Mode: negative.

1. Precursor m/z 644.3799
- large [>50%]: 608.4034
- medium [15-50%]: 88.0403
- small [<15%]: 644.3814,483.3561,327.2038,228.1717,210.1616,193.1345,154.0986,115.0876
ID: Ion C31H55ClN5O7-, likely [M+Cl]- of C31H55N5O7; structure open. Class: Peptidomimetics.
Annotated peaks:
- 644.3814 C31H55ClN5O7- (precursor)
- 608.4034 C31H54N5O7- loss of HCl
- 327.2038 C15H27N4O4-
- 228.1717 C11H22N3O2-
- 210.1616 C11H20N3O-
- 193.1345 C11H17N2O-
- 154.0986 C7H12N3O-
- 115.0876 C5H11N2O-
- 88.0403 C3H6NO2-

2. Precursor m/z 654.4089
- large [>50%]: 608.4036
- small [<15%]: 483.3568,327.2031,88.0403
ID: Ion formula C32H56N5O9-; adduct and structure open. Class: Peptidomimetics.
Annotated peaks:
- 608.4036 C31H54N5O7- loss of CH2O2
- 88.0403 C3H6NO2-

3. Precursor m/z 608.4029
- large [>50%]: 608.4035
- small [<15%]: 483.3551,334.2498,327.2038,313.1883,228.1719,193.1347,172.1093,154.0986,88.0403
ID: Ion C31H54N5O7-, likely [M-H]- of C31H55N5O7; structure open. Class: Peptidomimetics.
Possible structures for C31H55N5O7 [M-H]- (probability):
- CCCCCCCCCC1CC(O)=NCC(O)=NC(C(C)C)C(O)=NC(CC(C)C)C(O)=NC(C)C(O)=NC(C)C(=O)O1 (0.06)
- CCCCCCCC(C)C1CC(=O)NCC(=O)NC(C(C)C)C(=O)NC(CC(C)C)C(=O)NC(C)C(=O)NC(C)C(=O)O1 (in silico) (0.04)
- other (0.90)
Annotated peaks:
- 608.4035 C31H54N5O7- (precursor)
- 483.3551 C25H47N4O5-
- 334.2498 C19H32N3O2-
- 327.2038 C15H27N4O4-
- 313.1883 C14H25N4O4-
- 228.1719 C11H22N3O2-
- 193.1347 C11H17N2O-
- 172.1093 C7H14N3O2-
- 154.0986 C7H12N3O-
- 88.0403 C3H6NO2-
